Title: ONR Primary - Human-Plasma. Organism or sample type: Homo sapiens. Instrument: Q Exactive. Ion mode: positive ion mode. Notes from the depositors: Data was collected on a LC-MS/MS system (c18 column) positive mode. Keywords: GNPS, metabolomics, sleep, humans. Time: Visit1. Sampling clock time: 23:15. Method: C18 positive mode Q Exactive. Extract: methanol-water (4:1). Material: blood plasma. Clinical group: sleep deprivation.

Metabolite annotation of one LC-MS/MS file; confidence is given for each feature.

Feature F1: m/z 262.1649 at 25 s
59.050:5 <C3H7O+>,60.081:12 <C3H10N+>,72.081:14 <C4H10N+>,84.081:8 <C5H10N+>
85.029:100 <C4H5O2+>,97.028:4 <C5H5O2+>,118.086:9 <C5H12NO2+>,127.039:4 <C6H7O3+>
130.050:14 <C5H8NO3+>,130.086:11 <C6H12NO2+>,144.102:5 <C7H14NO2+>,145.049:22 <C6H9O4+>
198.112:9 <C10H16NO3+>,216.123:28 <C10H18NO4+>,244.118:19,262.165:63 <C12H24NO5+ precursor>
-> [M+H]+ of CAR 5:0;O, C12H23NO5 (rule-based lipid annotation).

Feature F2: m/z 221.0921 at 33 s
82.065:7 <C5H8N+>,90.055:29 <C3H8NO2+>,94.065:8 <C6H8N+>,95.060:21 <C5H7N2+>
130.065:19 <C9H8N+>,132.044:9 <C8H6NO+>,142.032:9,157.076:9 <C10H9N2+>
158.060:33 <C10H8NO+>,175.087:100 <C10H11N2O+>,176.118:17,184.097:6
202.107:10,204.066:4 <C11H10NO3+>,221.092:19 <C11H13N2O3+ precursor>
-> C11H13N2O3+; most likely C11H12N2O3 as [M+H]+. No structure assigned.
Possible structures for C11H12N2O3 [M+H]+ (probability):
- Oxindolylalanine, NC(CC1C(=O)Nc2ccccc21)C(=O)O: 33%
- O=C(O)C1CC2c3ccccc3NOC2N1: 3%
- not listed: 64%

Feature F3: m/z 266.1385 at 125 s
85.029:100 <C4H5O2+>,93.958:7,130.050:16 <C5H8NO3+>,177.797:6
207.065:13 <C11H11O4+>,266.138:12 <C14H20NO4+ precursor>
-> Composition C14H20NO4+; not identified further.

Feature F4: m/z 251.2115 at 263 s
69.045:100 <C3H5N2+>,83.086:5 <C6H11+>,95.085:10 <C7H11+>,251.212:84 <C15H27N2O+ precursor>
-> C15H27N2O+; most likely C15H26N2O as [M+H]+. No structure assigned.
Possible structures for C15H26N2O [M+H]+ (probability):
- 2-imidazol-1-ylcyclododecan-1-ol, OC1CCCCCCCCCCC1n1ccnc1: 46%
- 2-pyrazol-1-ylcyclododecan-1-ol, OC1CCCCCCCCCCC1n1cccn1: 10%
- 1-imidazol-1-yldodecan-1-one, CCCCCCCCCCCC(=O)n1ccnc1: 3%
- not listed: 41%

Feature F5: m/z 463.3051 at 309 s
99.044:6 <C5H7O2+>,147.117:6 <C11H15+>,154.139:4,157.086:4 <C8H13O3+>
206.878:5,253.195:64 <C19H25+>,254.199:5,271.205:100 <C19H27O+>
272.210:5
-> C27H43O6+; most likely C27H42O6 as [M+H]+. No structure assigned. Likely class: Steroids and steroid derivatives.

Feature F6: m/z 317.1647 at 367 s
91.054:100 <C7H7+>,106.065:6 <C7H8N+>,317.165:24 <C21H21N2O+ precursor>
-> C21H21N2O+; most likely C21H20N2O as [M+H]+. No structure assigned.
Possible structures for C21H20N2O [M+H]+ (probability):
- N,N-dibenzyl-N'-phenylurea, O=C(Nc1ccccc1)N(Cc1ccccc1)Cc1ccccc1: 48%
- O=C(NCc1ccccc1)N(Cc1ccccc1)c1ccccc1: 3%
- not listed: 49%

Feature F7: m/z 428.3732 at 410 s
69.070:5 <C5H9+>,83.086:5 <C6H11+>,97.101:4 <C7H13+>,309.278:100 <C20H37O2+>
310.281:10,428.373:26 <C25H50NO4+ precursor>
-> Composition C25H50NO4+; not identified further.

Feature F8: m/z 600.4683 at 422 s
57.070:30 <C4H9+>,71.086:19 <C5H11+>,85.101:16 <C6H13+>,87.044:5
89.060:100 <C4H9O2+>,91.913:4,117.091:6 <C6H13O2+>,133.086:39 <C6H13O3+>
177.112:7 <C8H17O4+>,437.059:5
-> Neutral formula C30H62O10 ([M+NH4]+); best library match Polidocanol, SMILES CCCCCCCCCCCCOCCOCCOCCOCCOCCOCCOCCOCCOCCO. Chain isomers are possible.

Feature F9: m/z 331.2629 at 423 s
81.070:8 <C6H9+>,83.086:6 <C6H11+>,91.054:22 <C7H7+>,91.911:5
93.070:7 <C7H9+>,95.085:6 <C7H11+>,105.070:9 <C8H9+>,106.942:6
119.085:7 <C9H11+>,131.085:9 <C10H11+>,133.101:7 <C10H13+>,135.116:6 <C10H15+>
147.117:5 <C11H15+>,177.128:7 <C12H17O+>,233.191:22 <C16H25O+>,280.128:7
313.252:25 <C22H33O+>,331.263:100 <C22H35O2+ precursor>
-> Composition C22H35O2+; not identified further. Likely class: Fatty Acyls.

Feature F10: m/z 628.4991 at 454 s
57.070:29 <C4H9+>,71.086:25 <C5H11+>,85.101:19 <C6H13+>,89.060:100 <C4H9O2+>
117.091:5 <C6H13O2+>,133.086:38 <C6H13O3+>,177.112:8 <C8H17O4+>,263.885:4
270.002:5
-> C32H70NO10+; most likely C32H66O10 as [M+NH4]+. No structure assigned. Likely class: Organooxygen compounds.
Possible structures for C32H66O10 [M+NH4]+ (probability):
- CCCCCCCCCCCCCCOCCOCCOCCOCCOCCOCCOCCOCCOCCO: 50%
- not listed: 50%

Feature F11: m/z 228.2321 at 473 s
55.055:6 <C4H7+>,57.070:5 <C4H9+>,61.986:2,69.070:13 <C5H9+>
70.065:11 <C4H8N+>,83.086:6 <C6H11+>,84.081:7 <C5H10N+>,91.913:3
97.101:4 <C7H13+>,118.088:4,211.125:3,228.232:100 <C14H30NO+ precursor>
-> Composition C14H30NO+; not identified further.

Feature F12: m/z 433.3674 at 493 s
57.070:19 <C4H9+>,67.055:26 <C5H7+>,69.070:19 <C5H9+>,71.086:15 <C5H11+>
81.070:39 <C6H9+>,83.086:16 <C6H11+>,93.070:18 <C7H9+>,95.086:28 <C7H11+>
107.085:17 <C8H11+>,109.101:16 <C8H13+>,119.085:15 <C9H11+>,121.101:20 <C9H13+>
131.086:14 <C10H11+>,161.133:16 <C12H17+>,329.176:46,347.188:25
415.357:100 <C28H47O2+>,433.369:52 <C28H49O3+ precursor>
-> Composition C28H49O3+; not identified further.

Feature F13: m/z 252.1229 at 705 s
69.075:4,91.903:5,175.843:5,196.060:100 <C9H10NO4+>
224.092:81 <C11H14NO4+>,252.123:99 <C13H18NO4+ precursor>
-> C13H18NO4+; most likely C13H17NO4 as [M+H]+. No structure assigned.
Possible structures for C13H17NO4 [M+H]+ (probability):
- CCOC(=O)c1cc(C(=O)OCC)c(C)nc1C: 44%
- not listed: 56%
